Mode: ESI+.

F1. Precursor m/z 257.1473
main peaks: 140.0681 [C5H11NNaO2+], 140.1068 [C8H14NO+]
other peaks: 114.1028, 257.1478 [precursor], 70.0656 [C4H8N+], 141.0720, 74.0971, 84.0811, 159.1224
Annotation: The ion is C10H22N2NaO4+. It comes off at 0.6 min.

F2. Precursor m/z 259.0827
main peaks: 259.0825 [precursor]
other peaks: 188.0823 [C10H10N3O+ (loss of C2HNO2)], 232.0715 [C11H10N3O3+ (loss of HCN)], 141.0715, 216.0762 [C11H10N3O2+ (loss of HNCO)]
Annotation: C12H11N4O3+; most likely C12H10N4O3 as [M+H]+. No structure assigned. Class: Pteridines and derivatives. It comes off at 2.3 min.
Possible structures for C12H10N4O3 [M+H]+ (probability): 8-methoxy-7-methyl-1H-benzo[g]pteridine-2,4-dione, COc1cc2nc3[nH]c(=O)[nH]c(=O)c3nc2cc1C (0.09) | 11-hydroxylumichrome, Cc1cc2nc3[nH]c(=O)[nH]c(=O)c3nc2cc1CO (0.07) | not listed (0.84)

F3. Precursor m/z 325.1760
main peaks: 130.0862 [C6H12NO2+], 112.0759 [C6H10NO+], 84.0813 [C5H10N+], 140.0704 [C7H10NO2+], 325.1737 [precursor], 181.0970 [C9H13N2O2+]
other peaks: 101.0600 [C5H9O2+], 86.0968 [C5H12N+], 307.1630, 127.8824, 192.1581, 165.1884, 56.0879
Annotation: Ion formula probably C16H25N2O5+. It comes off at 2.4 min.

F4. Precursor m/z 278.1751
main peaks: 149.0962 [C10H13O+], 74.0243 [C2H4NO2+]
other peaks: 189.1267 [C13H17O+ (loss of C3H7NO2)], 278.1733 [precursor], 120.0809 [C8H10N+], 150.0995, 128.0712 [C6H10NO2+], 146.1182 [C7H16NO2+], 193.0136, 261.0697, 205.1591, 215.1420, 250.0023
Annotation: The ion is C16H24NO3+. It comes off at 3.0 min.

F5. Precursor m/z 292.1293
main peaks: 166.0865 [C9H12NO2+], 274.1188 [C14H16N3O3+ (loss of H2O)], 178.0611 [C8H8N3O2+], 228.1126 [C13H14N3O+ (loss of CH2O2 + H2O)]
other peaks: 246.1234 [C13H16N3O2+ (loss of CH2O2)], 167.0901, 292.1284 [precursor], 160.0502 [C8H6N3O+], 204.1015 [C12H14NO2+ (loss of C2H4N2O2)], 168.1012 [C9H14NO2+], 274.0880, 105.0695, 275.1228, 120.8990
Annotation: C14H18N3O4+; most likely C14H17N3O4 as [M+H]+. No structure assigned. It comes off at 3.0 min.

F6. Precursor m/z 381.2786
main peaks: 381.2775 [precursor], 157.1014 [C12H13+]
other peaks: 95.0860 [C7H11+], 211.1478 [C16H19+], 129.0910 [C7H13O2+], 363.2678 [C26H35O+ (loss of H2O)], 225.1642 [C17H21+], 209.1329 [C16H17+], 81.0703 [C6H9+], 195.1183, 197.1332 [C15H17+], 169.1015 [C13H13+], 223.1486 [C17H19+], 251.1784, 261.8867, 183.1159, 107.0854 [C8H11+], 105.0699 [C8H9+], 133.1010 [C10H13+], 237.1641 [C18H21+], 277.1914, 109.1015 [C8H13+]
Annotation: The ion is C26H37O2+. It comes off at 3.2 min.

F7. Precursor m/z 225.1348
main peaks: 137.0596 [C8H9O2+ (loss of C2H8N4)], 110.0716 [C5H8N3+], 207.1015 [C10H13N3O2+•]
other peaks: 70.0656 [C4H8N+], 225.1342 [precursor], 161.0957 [C9H11N3+•], 179.1069, 162.1024 [C9H12N3+ (loss of CH5NO2)], 116.0706 [C5H10NO2+], 179.0701, 207.1210, 125.0600 [C7H9O2+], 180.1129, 178.1776, 153.8416, 55.0550 [C4H7+], 56.9655, 177.0750
Annotation: C10H17N4O2+; most likely C10H16N4O2 as [M+H]+. No structure assigned. Class: Carboxylic acids and derivatives. It comes off at 3.3 min.

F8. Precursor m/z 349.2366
main peaks: 267.2103 [C20H27+ (loss of CH6O4)], 313.2158 [C21H29O2+ (loss of 2 H2O)], 349.2376 [precursor], 95.0859 [C7H11+], 331.2258, 147.1168 [C11H15+]
other peaks: 145.1011 [C11H13+], 109.1016 [C8H13+], 159.1171 [C12H15+], 173.1327 [C13H17+], 81.0704 [C6H9+], 295.2055 [C21H27O+ (loss of 3 H2O)], 121.1015 [C9H13+], 105.0705 [C8H9+], 143.0855 [C11H11+], 135.1170 [C10H15+], 107.0858 [C8H11+], 119.0856 [C9H11+], 131.0855 [C10H11+], 171.1162 [C13H15+], 133.1016 [C10H13+], 285.2204
Annotation: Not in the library, but it fragments like 12-Ketolithocholic acid (CC(CCC(=O)O)C1CCC2C3CCC4CC(O)CCC4(C)C3CC(=O)C12C) offset by -42.0470 = -C3H6. Likely C21H32O4, observed as [M+H]+. The link is tentative. It comes off at 3.4 min.

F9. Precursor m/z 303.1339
main peaks: 180.1017 [C10H14NO2+], 257.1283 [C15H17N2O2+ (loss of CH2O2)], 285.1236 [C16H17N2O3+ (loss of H2O)]
other peaks: 124.0760 [C7H10NO+], 243.1141 [C14H15N2O2+ (loss of C2H4O2)], 229.1337 [C14H17N2O+ (loss of C2H2O3)], 303.1321 [precursor], 258.1313, 285.1853, 148.0762 [C9H10NO+], 138.0909 [C8H12NO+], 262.1519, 240.1949, 235.1351, 147.0805 [C10H11O+], 95.0859 [C7H11+], 173.0969 [C12H13O+], 99.0808 [C6H11O+], 286.1235, 278.2303, 206.8820
Annotation: C16H19N2O4+; most likely C16H18N2O4 as [M+H]+. No structure assigned. It comes off at 3.6 min.
Possible structures for C16H18N2O4 [M+H]+ (probability): C=CC1=C(C)C(=CC2=C(C)C(CCC(=O)O)C(=O)N2)NC1=O (0.17) | not listed (0.83)

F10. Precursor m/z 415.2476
main peaks: 415.2472 [precursor], 397.2366 [C25H33O4+ (loss of H2O)], 273.1483 [C17H21O3+]
other peaks: 145.1012 [C11H13+], 107.0859 [C8H11+], 95.0857 [C7H11+], 255.1379 [C17H19O2+], 119.0859 [C9H11+], 379.2267 [C25H31O3+ (loss of 2 H2O)], 159.1168 [C12H15+], 369.2424 [C24H33O3+ (loss of CH2O2)], 105.0703 [C8H9+], 227.1431 [C16H19O+], 85.0652 [C5H9O+], 397.3127, 109.1014 [C8H13+], 171.1170 [C13H15+], 121.1013 [C9H13+], 81.0704 [C6H9+], 133.1010 [C10H13+], 213.1269 [C15H17O+], 143.0849 [C11H11+]
Annotation: The ion is C25H35O5+. It comes off at 3.7 min.

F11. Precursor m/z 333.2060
main peaks: 315.1958 [C20H27O3+ (loss of H2O)], 333.2059 [precursor], 297.1854 [C20H25O2+ (loss of 2 H2O)], 269.1898 [C19H25O+ (loss of CH2O2 + H2O)], 251.1794 [C19H23+ (loss of CH6O4)], 105.0703 [C8H9+], 303.1960 [C19H27O3+ (loss of CH2O)], 145.1012 [C11H13+], 157.1012 [C12H13+], 107.0859 [C8H11+], 285.1852 [C19H25O2+ (loss of CH4O2)], 147.1169 [C11H15+]
other peaks: 95.0860 [C7H11+], 133.1013 [C10H13+], 131.0856 [C10H11+], 119.0857 [C9H11+], 93.0703 [C7H9+], 271.1694, 81.0705, 159.1169 [C12H15+], 163.1115, 175.1116
Annotation: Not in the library, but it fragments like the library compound (CC1C2=CC(=O)OC2(O)CC2C1C(O)CC1C(C)(CO)CCCC21C) offset by -18.0106 = -H2O. Ion formula C20H29O4+. The link is tentative. It comes off at 3.8 min.

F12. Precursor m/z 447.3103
main peaks: 429.3018 [C27H41O4+ (loss of H2O)], 140.0681, 411.2908 [C27H39O3+ (loss of 2 H2O)], 95.0862 [C7H11+], 107.0857 [C8H11+], 145.1014 [C11H13+], 159.1168 [C12H15+], 113.0964 [C7H13O+], 133.1012 [C10H13+]
other peaks: 121.1014 [C9H13+], 81.0704 [C6H9+], 109.1015 [C8H13+], 147.1169 [C11H15+], 383.2942 [C26H39O2+ (loss of CH2O2 + H2O)], 157.1016 [C12H13+], 365.2846 [C26H37O+ (loss of CH6O4)], 105.0704 [C8H9+], 143.0860 [C11H11+], 93.0704 [C7H9+], 253.1950 [C19H25+], 101.0602 [C5H9O2+], 123.1173 [C9H15+]
Annotation: The ion is C27H43O5+. It comes off at 4.1 min.

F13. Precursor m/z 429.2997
main peaks: 411.2896 [C27H39O3+ (loss of H2O)], 429.3055 [precursor], 95.0860 [C7H11+], 107.0862 [C8H11+], 81.0704 [C6H9+], 145.1012 [C11H13+], 159.1171 [C12H15+], 109.1016 [C8H13+], 147.1170 [C11H15+]
other peaks: 173.0959 [C12H13O+], 157.1014 [C12H13+], 119.0857 [C9H11+], 69.0707, 93.0705 [C7H9+], 211.1488 [C16H19+], 393.2777, 251.1788, 105.0700 [C8H9+], 183.1170 [C14H15+], 171.1167 [C13H15+], 412.2889, 225.1640 [C17H21+]
Annotation: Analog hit: 9-acetyl-17-hydroxy-10,14-dimethyl-20-oxahexacyclo[11.9.0.0<2,10>.0<4,9>.0<14, 19>.0<19,21>]docosane | CC(=O)C12CCCCC1CC1C3CC4OC45CC(O)CCC5(C)C3CCC12C | [M+H]+ | delta +42.0106 | +C2H2O. So [M+H]+ of C27H40O4. The formula is firmer than the structure. It comes off at 4.3 min.

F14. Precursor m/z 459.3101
main peaks: 95.0859 [C7H11+], 109.1015 [C8H13+], 441.2529, 119.0858 [C9H11+], 107.0860 [C8H11+], 329.1718, 121.1012 [C9H13+], 69.0706 [C5H9+], 81.0705 [C6H9+], 441.3062, 187.1482 [C14H19+], 285.9876, 125.0962 [C8H13O+], 145.1012 [C11H13+], 189.1283 [C13H17O+], 233.1511, 423.2867, 171.1172 [C13H15+], 211.1479 [C16H19+], 105.0700 [C8H9+], 121.0649 [C8H9O+], 82.0351
Annotation: The ion is C28H43O5+. It comes off at 4.3 min.

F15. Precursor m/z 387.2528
main peaks: 387.2516 [precursor], 369.2422 [C24H33O3+ (loss of H2O)], 351.2316 [C24H31O2+ (loss of 2 H2O)]
other peaks: 287.2004, 333.2209 [C24H29O+ (loss of 3 H2O)], 157.1008 [C12H13+], 93.0704 [C7H9+], 95.0857 [C7H11+], 119.0861 [C9H11+], 159.1172 [C12H15+], 133.1015 [C10H13+], 101.0599 [C5H9O2+], 81.0704 [C6H9+], 121.1009 [C9H13+], 175.1112, 107.0856 [C8H11+], 370.2450, 105.0701 [C8H9+], 145.1011 [C11H13+], 99.0443 [C5H7O2+], 227.1426, 323.2367
Annotation: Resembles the [M+H-H2O]+ spectrum of cholic acid (CC(CCC(=O)O)C1CCC2C3C(O)CC4CC(O)CCC4(C)C3CC(O)C12C, m/z 391.2843); the precursor differs by -H4. That gives C24H35O4+. The scaffold is a hypothesis. It comes off at 4.5 min.

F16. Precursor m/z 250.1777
main peaks: 250.1771 [precursor]
other peaks: 121.1016 [C9H13+], 69.0706 [C5H9+], 95.0861 [C7H11+], 145.1004 [C11H13+], 107.0861 [C8H11+], 109.1017 [C8H13+], 196.1115, 56.9656
Annotation: The ion is C13H25NNaO2+. Another ion of the same compound would help confirm this. It comes off at 4.7 min.

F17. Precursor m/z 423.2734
main peaks: 405.2637 [C24H37O5+ (loss of H2O)], 341.2470 [C23H33O2+ (loss of CH6O4)], 95.0860 [C7H11+]
other peaks: 93.0703 [C7H9+], 130.0652, 323.2371 [C23H31O+], 406.2664, 107.0858 [C8H11+], 351.2303, 145.1013 [C11H13+], 81.0705 [C6H9+], 159.1164 [C12H15+], 109.1011 [C8H13+], 133.1012 [C10H13+], 199.1478 [C15H19+], 121.1015 [C9H13+], 147.1170 [C11H15+], 105.0702 [C8H9+], 369.2427 [C24H33O3+ (loss of 3 H2O)], 168.1021, 135.1169 [C10H15+], 423.2777 [precursor]
Annotation: C24H39O6+; most likely C24H38O6 as [M+H]+. No structure assigned. It comes off at 4.9 min.

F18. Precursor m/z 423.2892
main peaks: 197.1328 [C15H17+], 405.2756, 95.0859 [C7H11+], 109.1018 [C8H13+], 93.0705 [C7H9+], 119.0858 [C9H11+], 405.2138, 81.0703 [C6H9+], 400.1328, 315.8057, 135.1167 [C10H15+], 69.0704 [C5H9+], 159.1166 [C12H15+], 54.0530
Annotation: The ion is C28H39O3+. It comes off at 5.0 min.

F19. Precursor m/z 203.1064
main peaks: 157.1011 [C12H13+ (loss of CH2O2)], 203.1065 [precursor]
other peaks: 129.0700 [C10H9+ (loss of C3H6O2)], 158.1046, 142.0770
Annotation: The ion is C13H15O2+. It comes off at 5.2 min.

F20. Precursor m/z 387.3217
main peaks: 115.0868 [C5H11N2O+], 70.0658 [C4H8N+]
other peaks: 116.0710 [C5H10NO2+], 369.3119 [C21H41N2O3+ (loss of H2O)], 351.3005 [C21H39N2O2+ (loss of 2 H2O)], 387.3219 [precursor], 116.0905
Annotation: C21H42N2O4, [M+H]+: 3-hydroxyhexadecanoyl ornithine or an isomer (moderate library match). CCCCCCCCCCCCCC(O)CC(=O)NC(CCCN)C(=O)O Ambiguous: (3-hydroxypentadecanoyl)lysine fits too. It comes off at 5.4 min.

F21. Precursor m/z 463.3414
main peaks: 445.3308 [C28H45O4+ (loss of H2O)]
other peaks: 446.3349, 237.1121 [C13H17O4+], 223.0966 [C12H15O4+], 69.0706 [C5H9+], 463.3390 [precursor], 195.0654 [C10H11O4+], 195.1383 [C12H19O2+], 251.1281 [C14H19O4+], 177.1274 [C12H17O+], 209.0814 [C11H13O4+], 420.2219, 149.1326 [C11H17+], 83.0860 [C6H11+], 97.1017 [C7H13+], 135.1167 [C10H15+], 207.1747, 265.1420, 109.1016, 265.1792, 401.2086, 177.0913
Annotation: Ion formula probably C28H47O5+. It comes off at 5.8 min.

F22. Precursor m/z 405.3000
main peaks: 309.2574 [C23H33+ (loss of C2H8O4)], 355.2627 [C24H35O2+ (loss of CH6O2)], 145.1012 [C11H13+], 373.2727, 337.2521 [C24H33O+ (loss of CH8O3)], 369.2791 [C25H37O2+ (loss of 2 H2O)]
other peaks: 149.1328 [C11H17+], 215.1793 [C16H23+], 310.2607, 213.1638 [C16H21+], 199.1480 [C15H19+], 201.1635 [C15H21+], 147.1173 [C11H15+], 405.3016 [precursor], 319.2413, 109.1015 [C8H13+], 95.0859 [C7H11+], 133.1013 [C10H13+], 159.1171 [C12H15+], 356.2671, 107.0860 [C8H11+], 227.1796 [C17H23+]
Annotation: methyl (3alpha)-3-hydroxy-12-oxocholan-24-oate, C25H40O4, [M+H]+, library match (level 2). SMILES COC(=O)CCC(C)C1CCC2C3CCC4CC(O)CCC4(C)C3CC(=O)C12C. (Lipids and lipid-like molecules > Steroids and steroid derivatives). It comes off at 6.4 min.

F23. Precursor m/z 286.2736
main peaks: 62.0608 [C2H8NO+]
other peaks: 269.2485 [C17H33O2+ (loss of NH3)], 286.2733 [precursor], 71.0862 [C5H11+], 57.0707 [C4H9+], 95.0861 [C7H11+], 81.0702 [C6H9+], 109.1010 [C8H13+]
Annotation: Pentadecanoyl Ethanolamide, C17H35NO2, [M+H]+, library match (level 2). SMILES CCCCCCCCCCCCCCC(=O)NCCO Chain isomers are possible. Compound class: Organonitrogen compounds. It comes off at 6.7 min.

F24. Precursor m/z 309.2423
main peaks: 277.2161 [C18H29O2+ (loss of CH4O)], 309.2408 [precursor]
other peaks: 151.1117 [C10H15O+], 71.0863 [C5H11+], 95.0860 [C7H11+], 67.0549 [C5H7+], 99.0809 [C6H11O+], 81.0703 [C6H9+], 69.0708 [C5H9+], 107.0861 [C8H11+], 93.0700 [C7H9+], 137.0959 [C9H13O+], 208.9109, 95.0496 [C6H7O+], 179.1419, 121.1014 [C9H13+], 57.0707 [C4H9+], 109.1019 [C8H13+], 165.1288, 83.0862 [C6H11+], 193.8745, 129.9009
Annotation: The ion is C19H33O3+. It comes off at 6.9 min.

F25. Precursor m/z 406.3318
main peaks: 107.0494 [C7H7O+], 168.1020 [C9H14NO2+]
other peaks: 133.0647 [C9H9O+], 109.1018 [C8H13+], 95.0860 [C7H11+], 108.0536, 406.3327 [precursor], 110.0614, 81.0703 [C6H9+], 336.3773, 132.0498, 93.8994, 84.9651, 168.1739, 61.9929, 144.1781
Annotation: C25H44NO3+; most likely C25H43NO3 as [M+H]+. No structure assigned. Class: Benzene and substituted derivatives. It comes off at 7.3 min.
Possible structures for C25H43NO3 [M+H]+ (probability): CCCCCCCCCCCCCCCC(=O)NC(CO)Cc1ccc(O)cc1 (in silico) (0.17) | not listed (0.83)

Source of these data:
Organism: Rattus norvegicus
MS platform: Q Exactive
Study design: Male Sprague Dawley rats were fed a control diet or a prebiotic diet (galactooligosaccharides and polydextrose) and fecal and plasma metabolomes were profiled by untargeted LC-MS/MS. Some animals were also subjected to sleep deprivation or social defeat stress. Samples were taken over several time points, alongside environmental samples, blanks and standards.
Material: feces
Latitude and longitude as deposited: 42.06 N, 87.67 W
Method: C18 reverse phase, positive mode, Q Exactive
Strain: Sprague Dawley
Extract: methanol-water methanol-water (1:1)
Treatment: control diet
Sleep: ad libitum
Time: time point 3
Project: ONR Primary - Stool and Plasma
Keywords: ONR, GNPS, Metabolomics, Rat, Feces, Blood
